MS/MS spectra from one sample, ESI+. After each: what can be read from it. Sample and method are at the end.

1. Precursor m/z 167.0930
81.045 22 C4H5N2+ (C3H6N2O lost)
84.960 1
120.081 1
121.084 6
122.071 37 C6H8N3+ (CH3NO lost)
139.098 63 C6H11N4+ (CO lost)
140.082 4 C6H10N3O+ (HCN lost)
167.093 100 C7H11N4O+ (precursor)
ID: The ion is C7H11N4O+. Estimated probability 1.00. RT 0.7 min.

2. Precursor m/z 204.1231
81.070 1
84.045 2
85.029 100 C4H5O2+ acylcarnitine marker
88.969 1
101.025 3
109.065 2
123.080 1
126.055 4 C6H8NO2+ (C3H10O2 lost)
128.951 13
130.066 1
138.055 2
144.066 2
144.102 5 C7H14NO2+ (C2H4O2 lost)
145.050 18 C6H9O4+ (*CC(CC(=O)O)OC(C)=O)
146.962 3
151.039 1
157.984 1
169.086 3
180.982 5
186.057 2
186.076 2
198.993 2
204.123 51 C9H18NO4+ (precursor)
ID: Best structure, with high confidence: Acetylcarnitine, CC(=O)OC(CC(=O)O)C[N+](C)(C)C (C9H18NO4, [M]+). Estimated probability 0.94. RT 0.8 min.
Ranked candidates for C9H18NO4 [M]+: Acetylcarnitine, CC(=O)OC(CC(=O)O)C[N+](C)(C)C, p=94% | none of these, p=6%

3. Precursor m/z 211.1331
79.054 4 C6H7+
80.948 3
81.070 8 C6H9+
83.049 3 C5H7O+
85.065 4 C5H9O+
91.054 10 C7H7+
93.070 13 C7H9+
95.049 5 C6H7O+
105.070 15 C8H9+
107.086 8 C8H11+
109.065 13 C7H9O+
109.101 5 C8H13+
119.086 7 C9H11+ (C3H8O3 lost)
123.081 4
123.117 3 C9H15+ (C3H4O3 lost)
131.086 7 C10H11+ (C2H8O3 lost)
133.101 100
137.060 9 C8H9O2+ (C4H10O lost)
147.117 23 C11H15+ (CH2O2 + H2O lost)
149.096 3 C10H13O+ (C2H6O2 lost)
151.076 5 C9H11O2+ (C3H8O lost)
151.112 65 C10H15O+ (*C1CCC(=O)C1CC=CCC)
155.071 19 C8H11O3+ (*CC1C(=O)CCC1CC(=O)O)
165.091 3
165.127 5 C11H17O+ (CH2O2 lost)
175.112 10 C12H15O+ (2 H2O lost)
193.123 21 C12H17O2+ (H2O lost)
211.133 14 C12H19O3+ (precursor)
ID: [M+H]+, C12H18O3, C1(=O)CCC(CC(=O)O)C1CC=CCC, Jasmonic acid [level 2]. Class: Lipids and lipid-like molecules / Fatty Acyls. RT 0.8 min.

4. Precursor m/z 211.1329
79.054 3 C6H7+
81.070 8 C6H9+
83.049 2 C5H7O+
85.065 4 C5H9O+
91.054 11 C7H7+
93.070 14 C7H9+
95.049 5 C6H7O+
95.086 3 C7H11+
105.070 13 C8H9+
107.086 6 C8H11+
109.065 12 C7H9O+
109.102 4 C8H13+
119.086 7 C9H11+ (C3H8O3 lost)
121.101 2
123.117 3 C9H15+ (C3H4O3 lost)
127.075 3 C7H11O2+ (C5H8O lost)
131.086 6 C10H11+ (C2H8O3 lost)
133.101 100
137.060 9 C8H9O2+ (C4H10O lost)
147.117 25 C11H15+ (CH2O2 + H2O lost)
149.096 3 C10H13O+ (C2H6O2 lost)
151.076 5 C9H11O2+ (C3H8O lost)
151.112 69 C10H15O+ (*C1CCC(=O)C1CC=CCC)
155.070 17 C8H11O3+ (*CC1C(=O)CCC1CC(=O)O)
165.128 5 C11H17O+ (CH2O2 lost)
175.112 10 C12H15O+ (2 H2O lost)
193.123 23 C12H17O2+ (H2O lost)
211.133 12 C12H19O3+ (precursor)
ID: Jasmonic acid, C12H18O3, [M+H]+, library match (level 2). SMILES CCC=CCC1C(=O)CCC1CC(=O)O. (Fatty Acyls). RT 0.1 min.

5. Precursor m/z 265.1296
81.045 2
99.044 11 C5H7O2+
122.071 23 C6H8N3+
123.079 3
126.055 1
139.098 9 C6H11N4+
150.066 5 C7H8N3O+
160.087 2
167.093 100 C7H11N4O+ (C5H6O2 lost)
170.081 2
174.103 4 C10H12N3+ (C2H5NO3 lost)
184.087 2
202.097 23 C11H12N3O+ (CH5NO2 lost)
219.124 7 C11H15N4O+ (CH2O2 lost)
247.119 36 C12H15N4O2+ (H2O lost)
265.130 52 C12H17N4O3+ (precursor)
ID: The ion is C12H17N4O3+. Estimated probability 1.00. RT 1.1 min.

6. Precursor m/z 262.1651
83.049 4
84.045 3
85.029 100 C4H5O2+
99.044 2
101.060 14 C5H9O2+
102.055 2
103.039 27 C4H7O3+
109.029 1
123.080 1
136.077 2
140.071 1
144.066 5 C6H10NO3+
144.102 3
145.050 2
153.055 1
159.066 6 C7H11O4+
167.070 2
182.081 1
185.081 1
189.070 2
191.071 1
199.109 1
203.092 20 C9H15O5+ (C3H9N lost)
209.081 1
216.034 2
227.092 2
244.082 2
262.166 92 C12H24NO5+ (precursor)
ID: CAR 5:0;O, C12H23NO5, [M+H]+; acylcarnitine by its class-specific fragments. RT 1.1 min.

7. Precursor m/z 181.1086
81.045 15 C4H5N2+
110.071 1 C5H8N3+ (C3H5NO lost)
122.071 24 C6H8N3+ (C2H5NO lost)
139.098 18 C6H11N4+ (C2H2O lost)
140.082 3 C6H10N3O+ (C2H3N lost)
163.087 1
163.098 2 C8H11N4+ (H2O lost)
164.082 1 C8H10N3O+ (NH3 lost)
181.109 100 C8H13N4O+ (precursor)
ID: The ion is C8H13N4O+. Class: Diazines. Estimated probability 1.00. RT 0.7 min.

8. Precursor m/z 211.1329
79.054 2 C6H7+
81.070 9 C6H9+
83.049 3 C5H7O+
85.065 3 C5H9O+
91.054 12 C7H7+
93.070 12 C7H9+
95.049 4 C6H7O+
95.086 3 C7H11+
105.034 2
105.070 14 C8H9+
107.086 8 C8H11+
109.065 12 C7H9O+
109.101 4 C8H13+
119.086 6 C9H11+ (C3H8O3 lost)
123.117 4 C9H15+ (C3H4O3 lost)
127.075 2 C7H11O2+ (C5H8O lost)
131.086 7 C10H11+ (C2H8O3 lost)
133.101 100
137.060 9 C8H9O2+ (C4H10O lost)
147.117 24 C11H15+ (CH2O2 + H2O lost)
149.096 2 C10H13O+ (C2H6O2 lost)
151.076 5 C9H11O2+ (C3H8O lost)
151.112 73 C10H15O+ (*C1CCC(=O)C1CC=CCC)
155.070 18 C8H11O3+ (*CC1C(=O)CCC1CC(=O)O)
165.127 6 C11H17O+ (CH2O2 lost)
175.112 12 C12H15O+ (2 H2O lost)
193.122 26 C12H17O2+ (H2O lost)
211.133 13 C12H19O3+ (precursor)
ID: [M+H]+, C12H18O3, CCC=CCC1C(=O)CCC1CC(=O)O, Jasmonic acid [level 2]. (Lipids and lipid-like molecules > Fatty Acyls). RT 0.3 min.

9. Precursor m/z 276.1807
84.045 3
85.029 97 C4H5O2+
86.097 8 C5H12N+
97.065 12 C6H9O+
103.039 4
112.076 54 C6H10NO+
115.075 69 C6H11O2+
126.055 3
126.092 3
130.087 6 C6H12NO2+
138.055 36 C7H8NO2+
144.066 7 C6H10NO3+
144.102 5 C7H14NO2+
154.087 5
163.076 2
168.066 6
171.113 4
172.097 62 C8H14NO3+
173.128 14
179.107 5 C11H15O2+ (C2H11NO3 lost)
186.077 4
189.124 10
195.066 2
199.096 14 C10H15O4+ (C3H11NO lost)
213.124 39
231.134 45
241.108 3
276.183 100 C13H26NO5+ (precursor)
ID: Fragments are those of a acylcarnitine. Mass fits CAR 6:0;O, C13H25NO5, as [M+H]+. Only the carbons, unsaturation and extra oxygens of the chain are known. RT 1.3 min.

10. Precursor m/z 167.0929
81.045 23 C4H5N2+ (C3H6N2O lost)
84.960 1
85.065 2
122.071 37 C6H8N3+ (CH3NO lost)
139.098 65 C6H11N4+ (CO lost)
140.082 5 C6H10N3O+ (HCN lost)
167.093 100 C7H11N4O+ (precursor)
ID: The ion is C7H11N4O+. Estimated probability 1.00. RT 0.9 min.

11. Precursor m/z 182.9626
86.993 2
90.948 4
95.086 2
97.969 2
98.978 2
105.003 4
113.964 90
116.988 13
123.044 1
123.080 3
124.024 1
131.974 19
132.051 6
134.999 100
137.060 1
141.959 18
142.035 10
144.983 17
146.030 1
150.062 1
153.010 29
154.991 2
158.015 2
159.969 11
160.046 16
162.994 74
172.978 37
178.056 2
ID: Unassigned. RT 0.6 min.

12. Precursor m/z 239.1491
79.055 3
87.044 3
89.060 100 C4H9O2+
95.049 3
95.085 3
105.033 3
107.086 3
119.086 5 C9H11+
123.045 3
123.080 4
133.086 42
136.076 16
140.069 3
147.080 5
161.096 5
163.076 3
163.112 3
165.055 10
165.091 4
166.073 5
177.112 4
179.107 6
182.081 7
193.098 9
194.067 8
221.094 6
221.131 4
222.113 3
ID: Likely formula C10H22O6 ([M+H]+, ion C10H23O6+). Estimated probability 0.93. RT 1.2 min.
Ranked candidates for C10H22O6 [M+H]+: pentaethylene glycol, OCCOCCOCCOCCOCCO, p=38% | none of these, p=62%

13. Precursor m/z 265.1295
81.045 4
99.044 9 C5H7O2+
111.044 1
122.071 50 C6H8N3+
123.079 4
126.055 1
128.071 3
130.050 2
139.098 10 C6H11N4+
144.048 7
150.066 5 C7H8N3O+
160.087 2
164.921 2
166.053 10 C11H6N2+•
166.915 2
167.093 100 C7H11N4O+ (C5H6O2 lost)
170.081 7 C8H12NO3+ (C4H5N3 lost)
174.103 4 C10H12N3+ (C2H5NO3 lost)
184.086 2
201.124 3
202.097 23 C11H12N3O+ (CH5NO2 lost)
207.125 1
219.124 7 C11H15N4O+ (CH2O2 lost)
237.137 2
247.119 31 C12H15N4O2+ (H2O lost)
265.131 54 C12H17N4O3+ (precursor)
ID: The ion is C12H17N4O3+. Estimated probability 1.00. RT 0.8 min.

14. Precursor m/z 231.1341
83.049 1
86.060 2
86.097 3
88.076 14 C4H10NO+
90.055 75 C3H8NO2+
98.060 1
100.076 6 C5H10NO+
102.055 1
112.076 27 C6H10NO+
114.055 44 C5H8NO2+
122.071 2
123.080 1
126.055 2
126.091 1
130.086 3
142.086 100 C7H12NO2+ (C3H7NO2 lost)
154.087 2
171.113 1
172.097 28 C8H14NO3+ (C2H5NO lost)
189.123 3
203.103 2
213.123 6 C10H17N2O3+ (H2O lost)
231.134 75 C10H19N2O4+ (precursor)
ID: The ion is C10H19N2O4+. Class: Carboxylic acids and derivatives. Estimated probability 0.98. RT 1.0 min.

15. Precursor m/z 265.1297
81.045 4
99.044 8 C5H7O2+
122.071 17 C6H8N3+
123.079 1
126.055 4
128.071 1
139.098 18 C6H11N4+
150.066 1
167.093 100 C7H11N4O+ (C5H6O2 lost)
170.082 2
202.110 2
237.136 2
247.120 1
265.132 27 C12H17N4O3+ (precursor)
ID: The ion is C12H17N4O3+. Estimated probability 1.00. RT 1.2 min.

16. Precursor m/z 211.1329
79.054 3 C6H7+
81.070 7 C6H9+
83.049 3 C5H7O+
85.065 3 C5H9O+
91.054 11 C7H7+
93.070 14 C7H9+
95.049 5 C6H7O+
95.086 3 C7H11+
105.034 2
105.070 14 C8H9+
107.086 7 C8H11+
109.065 11 C7H9O+
109.101 4 C8H13+
119.086 7 C9H11+ (C3H8O3 lost)
123.081 2
123.117 3 C9H15+ (C3H4O3 lost)
131.086 6 C10H11+ (C2H8O3 lost)
133.101 100
137.060 8 C8H9O2+ (C4H10O lost)
147.117 25 C11H15+ (CH2O2 + H2O lost)
149.096 3 C10H13O+ (C2H6O2 lost)
151.076 5 C9H11O2+ (C3H8O lost)
151.112 66 C10H15O+ (*C1CCC(=O)C1CC=CCC)
155.070 17 C8H11O3+ (*CC1C(=O)CCC1CC(=O)O)
165.128 5 C11H17O+ (CH2O2 lost)
175.112 9 C12H15O+ (2 H2O lost)
193.122 23 C12H17O2+ (H2O lost)
211.133 13 C12H19O3+ (precursor)
ID: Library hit: Jasmonic acid; C12H18O3; [M+H]+; CCC=CCC1C(=O)CCC1CC(=O)O. (Fatty Acyls). RT 0.2 min.

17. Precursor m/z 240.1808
79.105 2
84.960 3
89.060 57 C4H9O2+
90.063 6
91.891 3
95.049 3
96.044 2
103.039 15 C4H7O3+
107.070 5 C4H11O3+
133.086 39
134.089 4
151.097 3
152.071 3
161.162 2
163.112 2
173.080 3
176.070 4
177.112 4 C8H17O4+ (C2H9NO lost)
180.139 3
194.082 3
195.075 3
195.123 100 C8H19O5+ (C2H7N lost)
204.065 3
216.950 3
222.077 7
222.114 7
222.149 5
ID: Likely formula C10H22O5 ([M+NH4]+, ion C10H26NO5+). Class: Organooxygen compounds. Estimated probability 0.93. RT 1.3 min.
Ranked candidates for C10H22O5 [M+NH4]+: 3,6,9,12-Tetraoxatetradecan-1-ol, CCOCCOCCOCCOCCO, p=43% | none of these, p=57%

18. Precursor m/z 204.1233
85.029 100 C4H5O2+
144.102 4 C7H14NO2+ (C2H4O2 lost)
145.050 16 C6H9O4+ (C3H9N lost)
204.123 49 C9H18NO4+ (precursor)
ID: The ion is C9H18NO4+. Class: Carboxylic acids and derivatives. Estimated probability 1.00. RT 0.7 min.

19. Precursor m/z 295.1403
81.045 3 C4H5N2+
86.097 3 C5H12N+
99.044 1
110.071 1
122.071 27 C6H8N3+
123.079 2
139.098 1
149.082 4 C7H9N4+
151.098 4 C7H11N4+
179.093 2
190.098 1
197.104 2
207.124 1
247.119 1
265.130 64 C12H17N4O3+ (CH2O lost)
277.132 2
295.141 100 C13H19N4O4+ (precursor)
ID: Ion formula probably C13H19N4O4+. Estimated probability 0.53. RT 1.0 min.

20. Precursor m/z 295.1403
81.045 3 C4H5N2+
99.044 1
110.072 1
120.081 1
122.071 24 C6H8N3+
123.079 2
149.082 3 C7H9N4+
151.098 4 C7H11N4+
179.093 2
190.097 1
197.103 2
207.087 1
207.124 1
247.119 1
265.130 61 C12H17N4O3+ (CH2O lost)
277.132 2
295.141 100 C13H19N4O4+ (precursor)
ID: Ion formula probably C13H19N4O4+. Estimated probability 0.53. RT 1.2 min.

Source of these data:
Sample origin: Pseudo-nitzschia cuspidata
Mass spectrometer: Q Exactive
Study design: Cultures of the diatom Pseudo-nitzschia cuspidata treated with jasmonic acid were analysed by LC-MS on a Q Exactive, alongside domoic acid and related standards, blanks and QC runs.
Method: Q Exactive
Treatment: jasmonic acid
Title: 220420 PcuspJA EnvMetabOrbi
